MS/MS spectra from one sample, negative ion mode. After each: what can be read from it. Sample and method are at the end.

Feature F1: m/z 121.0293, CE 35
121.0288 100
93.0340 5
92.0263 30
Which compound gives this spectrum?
C7H5O2-; most likely C7H6O2 as [M-H]-. No structure assigned. RT 279 s.
Structure candidates for C7H6O2 [M-H]-, most likely first: 4-hydroxybenzaldehyde, O=Cc1ccc(O)cc1: 0.49; 3-Hydroxybenzaldehyde, O=Cc1cccc(O)c1: 0.15; 5-(hydroxymethylidene)cyclopenta-1,3-diene-1-carbaldehyde, O=CC1=CC=CC1=CO: 0.03; none of these: 0.33
Peak assignments: 92.0263 C6H4O-•; 93.0340 C6H5O-; 121.0288 C7H5O2- precursor

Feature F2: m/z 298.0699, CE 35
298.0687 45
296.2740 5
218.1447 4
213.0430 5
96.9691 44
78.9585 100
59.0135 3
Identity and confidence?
C9H17NO8P-; most likely C9H18NO8P as [M-H]-. No structure assigned. RT 279 s.
Peak assignments: 78.9585 O3P-; 96.9691 H2O4P-; 298.0687 C9H17NO8P- precursor

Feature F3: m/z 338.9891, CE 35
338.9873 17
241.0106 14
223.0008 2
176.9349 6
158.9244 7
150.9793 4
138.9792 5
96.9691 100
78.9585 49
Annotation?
C6H13O12P2-; most likely C6H14O12P2 as [M-H]-. No structure assigned. Class: Organooxygen compounds. RT 282 s.
Structure candidates for C6H14O12P2 [M-H]-, most likely first: Fosfructose, O=P(O)(O)OCC1OC(O)(COP(=O)(O)O)C(O)C1O: 0.30; 1,6-di-O-phosphono-fructose, O=C(COP(=O)(O)O)C(O)C(O)C(O)COP(=O)(O)O: 0.14; Fructose 2,6-bisphosphate, O=P(O)(O)OCC1OC(CO)(OP(=O)(O)O)C(O)C1O: 0.13; none of these: 0.43
Peak assignments: 78.9585 O3P-; 96.9691 H2O4P-; 138.9792 C2H4O5P-; 150.9793 C3H4O5P-; 241.0106 C6H10O8P-; 338.9873 C6H13O12P2- precursor

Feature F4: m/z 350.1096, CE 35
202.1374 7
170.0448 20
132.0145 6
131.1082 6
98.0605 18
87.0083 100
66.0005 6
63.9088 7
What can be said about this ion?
C13H20NO10-; most likely C13H21NO10 as [M-H]-. No structure assigned. Class: Organooxygen compounds. RT 283 s.
Structure candidates for C13H21NO10 [M-H]-, most likely first: N-Acetyl-9-O-acetylneuraminic acid, CC(=O)NC1C(O)CC(O)(C(=O)O)OC1C(O)C(O)COC(C)=O: 0.47; 7-O-Acetyl-N-acetylneuraminic acid, CC(=O)NC1C(O)CC(O)(C(=O)O)OC1C(OC(C)=O)C(O)CO: 0.10; CC(=O)NC(C(O)CC(=O)C(=O)O)C(O)C(O)C(O)COC(C)=O: 0.05; CC(=O)NC1C(O)CC(O)(C(=O)O)OC1C(O)C(CO)OC(C)=O: 0.04; CC(=O)NC1C(OC(C)=O)CC(O)(C(=O)O)OC1C(O)C(O)CO: 0.03; none of these: 0.31
Peak assignments: 87.0083 C3H3O3-; 98.0605 C5H8NO-; 170.0448 C7H8NO4-

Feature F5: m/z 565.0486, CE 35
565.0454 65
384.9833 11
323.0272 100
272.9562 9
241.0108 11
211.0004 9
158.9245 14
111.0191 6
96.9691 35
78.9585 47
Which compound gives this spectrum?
Neutral formula C15H24N2O17P2 ([M-H]-); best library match Uridine diphosphate glucose, SMILES O=c1nc(O)ccn1C1OC(COP(=O)(O)OP(=O)(O)OC2OC(CO)C(O)C(O)C2O)C(O)C1O. No standard was run, so an isomer is possible. Compound class: Pyrimidine nucleotides. RT 283 s.
Peak assignments: 78.9585 O3P-; 96.9691 H2O4P-; 111.0191 C4H3N2O2-; 211.0004 C5H8O7P-; 241.0108 C6H10O8P-; 323.0272 C9H12N2O9P-; 384.9833 C9H11N2O11P2-; 565.0454 C15H23N2O17P2- precursor

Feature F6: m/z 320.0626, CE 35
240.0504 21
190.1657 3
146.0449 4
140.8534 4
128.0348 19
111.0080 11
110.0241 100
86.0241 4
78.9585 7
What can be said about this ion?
C11H14NO10-; most likely C11H15NO10 as [M-H]-. No structure assigned. Class: Carboxylic acids and derivatives. RT 283 s.
Structure candidates for C11H15NO10 [M-H]-, most likely first: O=C(O)CCC(NC(=O)CC(O)(CC(=O)O)C(=O)O)C(=O)O: 0.47; O=C(O)CCC(NC(=O)C(O)(CC(=O)O)CC(=O)O)C(=O)O: 0.30; none of these: 0.23
Peak assignments: 86.0241 C3H4NO2-; 110.0241 C5H4NO2-; 111.0080 C5H3O3-; 128.0348 C5H6NO3-; 240.0504 C10H10NO6-

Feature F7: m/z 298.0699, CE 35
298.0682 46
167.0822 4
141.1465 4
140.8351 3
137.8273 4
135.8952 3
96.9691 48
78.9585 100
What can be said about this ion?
C9H17NO8P-; most likely C9H18NO8P as [M-H]-. No structure assigned. RT 285 s.
Structure candidates for C9H18NO8P [M-H]-, most likely first: Phosphopantothenic acid, CC(C)(COP(=O)(O)O)C(O)C(=O)NCCC(=O)O: 0.42; CC(=O)NC1C(O)CC(COP(=O)(O)O)C(O)C1O: 0.06; none of these: 0.52
Peak assignments: 78.9585 O3P-; 96.9691 H2O4P-; 298.0682 C9H17NO8P- precursor

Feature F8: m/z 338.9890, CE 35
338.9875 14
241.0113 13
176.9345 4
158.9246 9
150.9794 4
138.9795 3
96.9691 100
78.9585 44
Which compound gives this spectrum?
C6H13O12P2-; most likely C6H14O12P2 as [M-H]-. No structure assigned. Class: Organooxygen compounds. RT 288 s.
Structure candidates for C6H14O12P2 [M-H]-, most likely first: Fosfructose, O=P(O)(O)OCC1OC(O)(COP(=O)(O)O)C(O)C1O: 0.30; 1,6-di-O-phosphono-fructose, O=C(COP(=O)(O)O)C(O)C(O)C(O)COP(=O)(O)O: 0.14; Fructose 2,6-bisphosphate, O=P(O)(O)OCC1OC(CO)(OP(=O)(O)O)C(O)C1O: 0.13; none of these: 0.43
Peak assignments: 78.9585 O3P-; 96.9691 H2O4P-; 241.0113 C6H10O8P-; 338.9875 C6H13O12P2- precursor

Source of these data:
Species: Homo sapiens
MS platform: Thermo Fusion Tribrid Orbitrap
Material: colon biopsy
Treatment: after FMT-AID
Clinical group: ulcerative colitis
Run details: chromatography: Reversed phase; ACQUITY UPLC CSH C18 (100 x 1 mm, 1.7 um); sample source: Biopsy
Data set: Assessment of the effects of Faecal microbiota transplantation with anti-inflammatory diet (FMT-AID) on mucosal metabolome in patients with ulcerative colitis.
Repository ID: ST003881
